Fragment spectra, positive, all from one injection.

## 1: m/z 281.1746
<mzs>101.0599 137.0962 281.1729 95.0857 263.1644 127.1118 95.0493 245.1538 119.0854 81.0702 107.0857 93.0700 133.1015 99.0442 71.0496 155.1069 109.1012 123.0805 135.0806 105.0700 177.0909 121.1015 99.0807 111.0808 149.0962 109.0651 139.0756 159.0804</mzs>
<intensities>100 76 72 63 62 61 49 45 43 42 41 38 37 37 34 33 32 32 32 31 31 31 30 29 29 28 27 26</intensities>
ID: Unknown. It comes off at 3.5 min.

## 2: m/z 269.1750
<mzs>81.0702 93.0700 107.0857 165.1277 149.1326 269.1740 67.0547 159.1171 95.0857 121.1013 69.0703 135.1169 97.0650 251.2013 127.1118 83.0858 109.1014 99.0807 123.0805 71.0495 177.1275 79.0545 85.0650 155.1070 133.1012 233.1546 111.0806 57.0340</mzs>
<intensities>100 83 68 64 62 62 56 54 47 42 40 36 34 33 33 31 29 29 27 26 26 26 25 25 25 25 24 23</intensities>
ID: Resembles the [M+H-H2O]+ spectrum of FA 18:2;O3 (m/z 311.2217); the precursor differs by -C3H6. That gives C15H25O4+. The link is tentative. It comes off at 3.6 min.
Fragment ions: 67.0547 = C5H7+; 69.0703 = C5H9+; 79.0545 = C6H7+; 81.0702 = C6H9+; 83.0858 = C6H11+; 93.0700 = C7H9+; 95.0857 = C7H11+; 97.0650 = C6H9O+; 107.0857 = C8H11+; 109.1014 = C8H13+; 111.0806 = C7H11O+; 135.1169 = C10H15+; 149.1326 = C11H17+; 159.1171 = C12H15+; 165.1277 = C11H17O+; 177.1275 = C12H17O+ loss of C3H8O3; 233.1546 = C15H21O2+ loss of 2 H2O; 269.1740 = C15H25O4+ precursor

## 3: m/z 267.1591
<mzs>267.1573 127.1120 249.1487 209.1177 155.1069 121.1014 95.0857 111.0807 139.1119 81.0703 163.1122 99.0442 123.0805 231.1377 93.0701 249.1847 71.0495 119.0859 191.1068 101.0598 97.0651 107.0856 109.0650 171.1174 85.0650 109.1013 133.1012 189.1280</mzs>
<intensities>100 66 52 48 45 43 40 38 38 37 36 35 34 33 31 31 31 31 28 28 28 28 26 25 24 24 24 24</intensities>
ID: Unassigned. It comes off at 3.6 min.

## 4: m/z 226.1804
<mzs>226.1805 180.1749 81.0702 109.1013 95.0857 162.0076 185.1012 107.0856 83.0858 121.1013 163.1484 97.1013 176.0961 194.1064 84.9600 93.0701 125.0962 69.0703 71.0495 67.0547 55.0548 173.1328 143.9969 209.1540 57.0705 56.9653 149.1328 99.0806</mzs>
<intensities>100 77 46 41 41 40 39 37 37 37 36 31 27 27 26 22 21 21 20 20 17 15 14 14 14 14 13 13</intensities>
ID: The ion is C13H24NO2+. Estimated probability 0.99. It comes off at 3.7 min.
Fragment ions: 55.0548 = C4H7+; 57.0705 = C4H9+; 67.0547 = C5H7+; 69.0703 = C5H9+; 71.0495 = C4H7O+; 81.0702 = C6H9+; 83.0858 = C6H11+; 93.0701 = C7H9+; 95.0857 = C7H11+; 97.1013 = C7H13+; 99.0806 = C6H11O+; 107.0856 = C8H11+; 109.1013 = C8H13+; 149.1328 = C11H17+ loss of C2H7NO2; 163.1484 = C12H19+ loss of CH5NO2; 173.1328 = C13H17+ loss of 2 H2O + NH3; 180.1749 = C12H22N+ loss of CH2O2; 209.1540 = C13H21O2+ loss of NH3; 226.1805 = C13H24NO2+ precursor

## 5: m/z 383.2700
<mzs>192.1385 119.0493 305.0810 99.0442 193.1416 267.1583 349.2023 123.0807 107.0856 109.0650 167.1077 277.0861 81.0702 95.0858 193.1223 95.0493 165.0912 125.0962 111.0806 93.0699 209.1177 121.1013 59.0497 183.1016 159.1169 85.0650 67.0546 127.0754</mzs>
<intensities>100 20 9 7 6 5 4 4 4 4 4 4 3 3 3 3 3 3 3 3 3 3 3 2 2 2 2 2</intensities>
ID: The ion is C24H35N2O2+. Estimated probability 0.95. It comes off at 3.9 min.
Fragment ions: 99.0442 = C5H7O2+; 107.0856 = C8H11+; 119.0493 = C8H7O+; 192.1385 = C12H18NO+

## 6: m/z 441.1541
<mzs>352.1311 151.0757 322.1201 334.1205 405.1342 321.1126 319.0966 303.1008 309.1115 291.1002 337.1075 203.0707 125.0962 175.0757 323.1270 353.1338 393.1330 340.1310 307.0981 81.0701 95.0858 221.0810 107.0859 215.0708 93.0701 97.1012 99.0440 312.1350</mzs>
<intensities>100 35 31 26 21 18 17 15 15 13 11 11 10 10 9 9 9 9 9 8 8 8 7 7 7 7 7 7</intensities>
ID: Tentative composition C24H25O8+. Estimated probability 0.56. It comes off at 4.0 min.
Fragment ions: 81.0701 = C6H9+; 93.0701 = C7H9+; 95.0858 = C7H11+; 97.1012 = C7H13+; 99.0440 = C5H7O2+; 107.0859 = C8H11+; 151.0757 = C9H11O2+; 175.0757 = C11H11O2+; 203.0707 = C12H11O3+; 215.0708 = C13H11O3+; 221.0810 = C12H13O4+; 291.1002 = C19H15O3+; 303.1008 = C20H15O3+; 307.0981 = C19H15O4+; 309.1115 = C19H17O4+; 319.0966 = C20H15O4+; 321.1126 = C20H17O4+; 322.1201 = C20H18O4+•; 323.1270 = C20H19O4+; 334.1205 = C21H18O4+•; 337.1075 = C20H17O5+; 352.1311 = C21H20O5+•; 393.1330 = C23H21O6+ loss of CH4O2; 405.1342 = C24H21O6+ loss of 2 H2O

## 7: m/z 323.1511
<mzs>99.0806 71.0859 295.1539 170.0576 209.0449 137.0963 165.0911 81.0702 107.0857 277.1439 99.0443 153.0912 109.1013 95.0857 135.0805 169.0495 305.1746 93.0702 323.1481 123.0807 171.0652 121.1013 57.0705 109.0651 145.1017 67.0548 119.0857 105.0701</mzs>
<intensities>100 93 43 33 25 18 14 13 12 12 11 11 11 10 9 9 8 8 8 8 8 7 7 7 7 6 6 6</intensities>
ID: The ion is C17H23O6+. Estimated probability 0.97. It comes off at 4.6 min.
Fragment ions: 57.0705 = C4H9+; 67.0548 = C5H7+; 71.0859 = C5H11+; 81.0702 = C6H9+; 93.0702 = C7H9+; 95.0857 = C7H11+; 99.0443 = C5H7O2+; 99.0806 = C6H11O+; 105.0701 = C8H9+; 107.0857 = C8H11+; 109.0651 = C7H9O+; 109.1013 = C8H13+; 119.0857 = C9H11+; 135.0805 = C9H11O+; 137.0963 = C9H13O+; 145.1017 = C11H13+; 153.0912 = C9H13O2+; 165.0911 = C10H13O2+; 169.0495 = C8H9O4+; 170.0576 = C8H10O4+•; 171.0652 = C8H11O4+; 209.0449 = C10H9O5+; 277.1439 = C16H21O4+ loss of CH2O2; 295.1539 = C16H23O5+ loss of CO; 323.1481 = C17H23O6+ precursor

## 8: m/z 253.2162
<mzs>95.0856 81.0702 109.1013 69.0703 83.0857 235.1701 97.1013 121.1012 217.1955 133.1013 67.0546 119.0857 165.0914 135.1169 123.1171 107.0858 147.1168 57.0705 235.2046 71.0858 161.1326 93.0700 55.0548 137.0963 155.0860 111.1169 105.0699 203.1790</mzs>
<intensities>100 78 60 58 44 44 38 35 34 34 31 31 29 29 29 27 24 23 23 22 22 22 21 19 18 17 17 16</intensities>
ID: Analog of FA 18:1; mass difference -30.0470, -C2H6. So [M+H]+ of C16H28O2. The link is tentative. It comes off at 4.7 min.
Fragment ions: 55.0548 = C4H7+; 57.0705 = C4H9+; 67.0546 = C5H7+; 69.0703 = C5H9+; 71.0858 = C5H11+; 81.0702 = C6H9+; 83.0857 = C6H11+; 93.0700 = C7H9+; 95.0856 = C7H11+; 97.1013 = C7H13+; 105.0699 = C8H9+; 107.0858 = C8H11+; 109.1013 = C8H13+; 111.1169 = C8H15+; 119.0857 = C9H11+; 123.1171 = C9H15+; 135.1169 = C10H15+; 137.0963 = C9H13O+; 217.1955 = C16H25+ loss of 2 H2O; 235.2046 = C16H27O+ loss of H2O

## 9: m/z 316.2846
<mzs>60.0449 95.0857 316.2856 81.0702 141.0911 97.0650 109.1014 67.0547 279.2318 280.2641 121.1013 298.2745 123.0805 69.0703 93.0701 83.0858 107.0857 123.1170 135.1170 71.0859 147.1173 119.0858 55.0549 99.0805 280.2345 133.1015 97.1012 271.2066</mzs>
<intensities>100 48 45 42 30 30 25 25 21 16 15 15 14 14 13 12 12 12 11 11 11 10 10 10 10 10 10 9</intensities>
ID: Ion C18H38NO3+, likely [M+H]+ of C18H37NO3; structure open. Estimated probability 0.78. It comes off at 4.8 min.
Fragment ions: 55.0549 = C4H7+; 60.0449 = C2H6NO+; 67.0547 = C5H7+; 69.0703 = C5H9+; 71.0859 = C5H11+; 81.0702 = C6H9+; 83.0858 = C6H11+; 93.0701 = C7H9+; 95.0857 = C7H11+; 97.0650 = C6H9O+; 97.1012 = C7H13+; 99.0805 = C6H11O+; 107.0857 = C8H11+; 109.1014 = C8H13+; 119.0858 = C9H11+; 123.1170 = C9H15+; 135.1170 = C10H15+; 141.0911 = C8H13O2+; 147.1173 = C11H15+; 280.2641 = C18H34NO+ loss of 2 H2O; 298.2745 = C18H36NO2+ loss of H2O; 316.2856 = C18H38NO3+ precursor

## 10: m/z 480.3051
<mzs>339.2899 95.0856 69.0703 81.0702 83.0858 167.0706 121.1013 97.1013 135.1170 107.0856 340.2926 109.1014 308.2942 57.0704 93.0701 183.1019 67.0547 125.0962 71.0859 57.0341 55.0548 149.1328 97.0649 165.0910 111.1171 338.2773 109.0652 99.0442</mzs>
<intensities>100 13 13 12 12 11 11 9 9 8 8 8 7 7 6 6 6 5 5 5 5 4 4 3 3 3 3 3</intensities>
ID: The ion is C23H47NO7P+. Class: Glycerophospholipids. Estimated probability 1.00. It comes off at 4.9 min.
Fragment ions: 55.0548 = C4H7+; 57.0341 = C3H5O+; 57.0704 = C4H9+; 67.0547 = C5H7+; 69.0703 = C5H9+; 71.0859 = C5H11+; 81.0702 = C6H9+; 83.0858 = C6H11+; 93.0701 = C7H9+; 95.0856 = C7H11+; 97.1013 = C7H13+; 107.0856 = C8H11+; 109.1014 = C8H13+; 135.1170 = C10H15+; 167.0706 = C9H11O3+; 183.1019 = C10H15O3+; 308.2942 = C20H38NO+; 339.2899 = C21H39O3+

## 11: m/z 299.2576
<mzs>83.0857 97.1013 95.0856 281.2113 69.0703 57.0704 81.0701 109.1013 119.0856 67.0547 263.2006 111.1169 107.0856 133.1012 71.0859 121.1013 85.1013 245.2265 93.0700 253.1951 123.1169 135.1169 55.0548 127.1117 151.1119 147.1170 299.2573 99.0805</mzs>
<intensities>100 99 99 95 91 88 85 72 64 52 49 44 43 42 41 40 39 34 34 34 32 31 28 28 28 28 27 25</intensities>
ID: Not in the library, but it fragments like FA 18:1 offset by +15.9949 = +O. So [M+H]+ of C18H34O3. Probably an extra oxygen (hydroxylated or oxidized form); the site is not known. The formula is firmer than the structure. It comes off at 4.9 min.
Fragment ions: 55.0548 = C4H7+; 57.0704 = C4H9+; 67.0547 = C5H7+; 69.0703 = C5H9+; 71.0859 = C5H11+; 81.0701 = C6H9+; 83.0857 = C6H11+; 85.1013 = C6H13+; 93.0700 = C7H9+; 95.0856 = C7H11+; 97.1013 = C7H13+; 99.0805 = C6H11O+; 107.0856 = C8H11+; 109.1013 = C8H13+; 111.1169 = C8H15+; 119.0856 = C9H11+; 123.1169 = C9H15+; 127.1117 = C8H15O+; 135.1169 = C10H15+; 151.1119 = C10H15O+; 299.2573 = C18H35O3+ precursor

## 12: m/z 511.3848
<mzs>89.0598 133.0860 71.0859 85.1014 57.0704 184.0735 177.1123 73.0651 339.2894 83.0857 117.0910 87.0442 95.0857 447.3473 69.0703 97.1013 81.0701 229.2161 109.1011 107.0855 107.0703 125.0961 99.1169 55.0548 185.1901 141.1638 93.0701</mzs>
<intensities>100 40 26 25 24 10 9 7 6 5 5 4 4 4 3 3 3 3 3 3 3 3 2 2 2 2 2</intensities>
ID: Ion C26H55O9+, likely [M+H]+ of C26H54O9; structure open. Class: Organooxygen compounds. Estimated probability 0.93. It comes off at 5.2 min.
Fragment ions: 57.0704 = C4H9+; 71.0859 = C5H11+; 73.0651 = C4H9O+; 83.0857 = C6H11+; 85.1014 = C6H13+; 87.0442 = C4H7O2+; 89.0598 = C4H9O2+; 117.0910 = C6H13O2+; 177.1123 = C8H17O4+; 184.0735 = C9H12O4+•
Possible structures for C26H54O9 [M+H]+ (probability): CCCCCCCCCCOCCOCCOCCOCCOCCOCCOCCOCCO (0.43); not listed (0.57)

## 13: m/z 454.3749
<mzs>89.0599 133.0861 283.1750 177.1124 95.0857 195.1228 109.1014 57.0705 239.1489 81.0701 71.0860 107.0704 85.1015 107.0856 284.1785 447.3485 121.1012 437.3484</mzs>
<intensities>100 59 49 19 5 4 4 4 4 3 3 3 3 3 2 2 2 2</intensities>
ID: Ion C23H52NO7+, likely [M+NH4]+ of C23H48O7; structure open. Class: Organooxygen compounds. Estimated probability 0.96. It comes off at 5.3 min.
Fragment ions: 89.0599 = C4H9O2+; 95.0857 = C7H11+; 177.1124 = C8H17O4+; 195.1228 = C8H19O5+; 283.1750 = C12H27O7+
Possible structures for C23H48O7 [M+NH4]+ (probability): CCCCCCCCCCCOCCOCCOCCOCCOCCOCCO (0.13); CCCCCCCCCC(C)OCCOCCOCCOCCOCCOCCO (in silico) (0.11); CCCCCCC(CCCC)OCCOCCOCCOCCOCCOCCO (0.03); CCCCCCCCC(CC)OCCOCCOCCOCCOCCOCCO (in silico) (0.03); not listed (0.70)

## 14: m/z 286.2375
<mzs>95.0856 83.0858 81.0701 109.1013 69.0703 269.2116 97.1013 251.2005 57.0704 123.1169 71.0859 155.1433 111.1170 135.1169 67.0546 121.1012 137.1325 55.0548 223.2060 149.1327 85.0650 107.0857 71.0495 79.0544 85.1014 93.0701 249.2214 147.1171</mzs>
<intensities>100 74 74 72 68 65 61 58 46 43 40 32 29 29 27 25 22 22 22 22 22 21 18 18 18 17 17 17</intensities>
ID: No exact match. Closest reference: Neodihydroprotolichesterinic acid, CC1C(=O)OC(CCCCCCCCCC(C)(C)C)C1C(=O)O ([M+NH4]+ 344.2795), shifted by -58.0419 (-C3H6O). Formula C16H28O3, [M+NH4]+. The link is tentative. It comes off at 5.3 min.
Fragment ions: 55.0548 = C4H7+; 57.0704 = C4H9+; 67.0546 = C5H7+; 69.0703 = C5H9+; 71.0859 = C5H11+; 79.0544 = C6H7+; 81.0701 = C6H9+; 83.0858 = C6H11+; 85.1014 = C6H13+; 93.0701 = C7H9+; 95.0856 = C7H11+; 97.1013 = C7H13+; 107.0857 = C8H11+; 109.1013 = C8H13+; 111.1170 = C8H15+; 123.1169 = C9H15+; 135.1169 = C10H15+; 137.1325 = C10H17+; 147.1171 = C11H15+; 149.1327 = C11H17+; 223.2060 = C15H27O+ loss of CH5NO2; 251.2005 = C16H27O2+ loss of H2O + NH3; 269.2116 = C16H29O3+ loss of NH3

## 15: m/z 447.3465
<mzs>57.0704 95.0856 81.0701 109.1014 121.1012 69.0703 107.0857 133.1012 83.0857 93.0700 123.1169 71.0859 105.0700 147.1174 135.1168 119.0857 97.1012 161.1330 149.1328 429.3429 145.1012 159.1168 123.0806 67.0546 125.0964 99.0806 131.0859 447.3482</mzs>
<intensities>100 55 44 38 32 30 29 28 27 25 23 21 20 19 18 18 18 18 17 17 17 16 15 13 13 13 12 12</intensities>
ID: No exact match. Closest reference: Ergosterol peroxide, CC(C)C(C)C=CC(C)C1CCC2C1(C)CCC1C23C=CC2(CC(O)CCC12C)OO3 ([M+H]+ 429.3363), shifted by +18.0106 (+H2O). Ion formula C28H47O4+. The scaffold is a hypothesis. It comes off at 5.3 min.
Fragment ions: 57.0704 = C4H9+; 67.0546 = C5H7+; 69.0703 = C5H9+; 81.0701 = C6H9+; 83.0857 = C6H11+; 93.0700 = C7H9+; 95.0856 = C7H11+; 97.1012 = C7H13+; 99.0806 = C6H11O+; 105.0700 = C8H9+; 107.0857 = C8H11+; 109.1014 = C8H13+; 119.0857 = C9H11+; 123.1169 = C9H15+; 131.0859 = C10H11+; 135.1168 = C10H15+; 145.1012 = C11H13+; 147.1174 = C11H15+; 149.1328 = C11H17+; 159.1168 = C12H15+; 161.1330 = C12H17+; 447.3482 = C28H47O4+ precursor

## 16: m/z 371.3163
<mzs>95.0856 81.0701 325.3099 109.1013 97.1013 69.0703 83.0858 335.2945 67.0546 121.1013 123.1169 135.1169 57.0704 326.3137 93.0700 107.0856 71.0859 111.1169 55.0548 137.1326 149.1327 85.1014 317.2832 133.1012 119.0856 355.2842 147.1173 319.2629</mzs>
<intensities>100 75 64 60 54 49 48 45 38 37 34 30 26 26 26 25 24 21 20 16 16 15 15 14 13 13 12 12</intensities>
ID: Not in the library, but it fragments like FA 22:1 offset by +31.9898 = +O2. So [M+H]+ of C22H42O4. Most simply two more oxygens, position undetermined. The formula is firmer than the structure. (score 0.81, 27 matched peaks). It comes off at 5.5 min.
Fragment ions: 55.0548 = C4H7+; 57.0704 = C4H9+; 67.0546 = C5H7+; 69.0703 = C5H9+; 71.0859 = C5H11+; 81.0701 = C6H9+; 83.0858 = C6H11+; 85.1014 = C6H13+; 93.0700 = C7H9+; 95.0856 = C7H11+; 97.1013 = C7H13+; 107.0856 = C8H11+; 109.1013 = C8H13+; 111.1169 = C8H15+; 123.1169 = C9H15+; 135.1169 = C10H15+; 137.1326 = C10H17+; 149.1327 = C11H17+; 335.2945 = C22H39O2+ loss of 2 H2O

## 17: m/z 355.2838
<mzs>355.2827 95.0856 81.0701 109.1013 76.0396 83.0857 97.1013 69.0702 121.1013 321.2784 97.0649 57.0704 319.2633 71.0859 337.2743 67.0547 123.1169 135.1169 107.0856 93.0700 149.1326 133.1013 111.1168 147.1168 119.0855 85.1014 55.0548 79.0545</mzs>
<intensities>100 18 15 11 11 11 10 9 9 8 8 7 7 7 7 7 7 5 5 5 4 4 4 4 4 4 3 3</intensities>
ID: The ion is C21H39O4+. Estimated probability 1.00. It comes off at 5.5 min.
Fragment ions: 55.0548 = C4H7+; 57.0704 = C4H9+; 67.0547 = C5H7+; 69.0702 = C5H9+; 71.0859 = C5H11+; 79.0545 = C6H7+; 81.0701 = C6H9+; 83.0857 = C6H11+; 85.1014 = C6H13+; 93.0700 = C7H9+; 95.0856 = C7H11+; 97.0649 = C6H9O+; 97.1013 = C7H13+; 107.0856 = C8H11+; 109.1013 = C8H13+; 111.1168 = C8H15+; 119.0855 = C9H11+; 123.1169 = C9H15+; 135.1169 = C10H15+; 147.1168 = C11H15+; 149.1326 = C11H17+; 319.2633 = C21H35O2+ loss of 2 H2O; 337.2743 = C21H37O3+ loss of H2O; 355.2827 = C21H39O4+ precursor

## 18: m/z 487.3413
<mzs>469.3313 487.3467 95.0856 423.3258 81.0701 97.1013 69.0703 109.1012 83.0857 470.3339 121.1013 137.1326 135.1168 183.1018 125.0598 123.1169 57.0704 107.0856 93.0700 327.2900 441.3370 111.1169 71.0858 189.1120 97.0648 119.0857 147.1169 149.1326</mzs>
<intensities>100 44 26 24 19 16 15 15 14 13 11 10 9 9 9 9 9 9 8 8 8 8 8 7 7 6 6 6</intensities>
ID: Tentative composition C30H47O5+. Another ion of the same compound would help confirm this. Estimated probability 0.84. It comes off at 5.6 min.
Fragment ions: 57.0704 = C4H9+; 69.0703 = C5H9+; 71.0858 = C5H11+; 81.0701 = C6H9+; 83.0857 = C6H11+; 93.0700 = C7H9+; 95.0856 = C7H11+; 97.0648 = C6H9O+; 97.1013 = C7H13+; 107.0856 = C8H11+; 109.1012 = C8H13+; 111.1169 = C8H15+; 119.0857 = C9H11+; 123.1169 = C9H15+; 125.0598 = C7H9O2+; 135.1168 = C10H15+; 137.1326 = C10H17+; 147.1169 = C11H15+; 149.1326 = C11H17+; 183.1018 = C10H15O3+; 189.1120 = C9H17O4+; 327.2900 = C20H39O3+; 423.3258 = C29H43O2+ loss of CH2O2 + H2O; 441.3370 = C29H45O3+ loss of CH2O2; 469.3313 = C30H45O4+ loss of H2O; 487.3467 = C30H47O5+ precursor

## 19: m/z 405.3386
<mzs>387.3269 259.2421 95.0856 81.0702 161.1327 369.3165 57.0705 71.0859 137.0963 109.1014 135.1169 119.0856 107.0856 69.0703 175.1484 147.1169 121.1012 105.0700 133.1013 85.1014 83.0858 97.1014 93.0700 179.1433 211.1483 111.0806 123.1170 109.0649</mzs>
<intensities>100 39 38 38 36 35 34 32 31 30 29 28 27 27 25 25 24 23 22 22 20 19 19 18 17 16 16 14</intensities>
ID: Best formula C26H44O3 as [M+H]+; not identified further. It comes off at 5.7 min.
Fragment ions: 57.0705 = C4H9+; 69.0703 = C5H9+; 71.0859 = C5H11+; 81.0702 = C6H9+; 83.0858 = C6H11+; 85.1014 = C6H13+; 93.0700 = C7H9+; 95.0856 = C7H11+; 97.1014 = C7H13+; 105.0700 = C8H9+; 107.0856 = C8H11+; 109.0649 = C7H9O+; 109.1014 = C8H13+; 111.0806 = C7H11O+; 119.0856 = C9H11+; 123.1170 = C9H15+; 135.1169 = C10H15+; 137.0963 = C9H13O+; 147.1169 = C11H15+; 161.1327 = C12H17+; 175.1484 = C13H19+; 179.1433 = C12H19O+; 211.1483 = C16H19+; 259.2421 = C19H31+; 369.3165 = C26H41O+ loss of 2 H2O; 387.3269 = C26H43O2+ loss of H2O

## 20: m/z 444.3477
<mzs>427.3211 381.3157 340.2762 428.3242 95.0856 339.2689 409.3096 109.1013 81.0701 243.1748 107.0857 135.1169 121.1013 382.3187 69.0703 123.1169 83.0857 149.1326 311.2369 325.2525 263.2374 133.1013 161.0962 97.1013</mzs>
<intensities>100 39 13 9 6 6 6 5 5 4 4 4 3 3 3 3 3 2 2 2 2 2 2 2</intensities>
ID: Tentative composition C28H46NO3+. Another ion of the same compound would help confirm this. Estimated probability 0.85. It comes off at 5.7 min.
Fragment ions: 81.0701 = C6H9+; 95.0856 = C7H11+; 109.1013 = C8H13+; 243.1748 = C17H23O+; 339.2689 = C24H35O+; 340.2762 = C24H36O+•; 381.3157 = C27H41O+ loss of CH5NO2; 409.3096 = C28H41O2+ loss of H2O + NH3; 427.3211 = C28H43O3+ loss of NH3

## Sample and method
Sample origin: Homo sapiens
MS platform: Q Exactive
Study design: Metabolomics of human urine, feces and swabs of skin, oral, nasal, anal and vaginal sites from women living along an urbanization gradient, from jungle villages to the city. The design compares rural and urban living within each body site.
Clinical group: healthy
Method: C18 positive ESI, Q Exactive
Material: oral cavity
Extract: ethanol-water (9:1)
Title: Amerindians UrbanizationGradient
Accession: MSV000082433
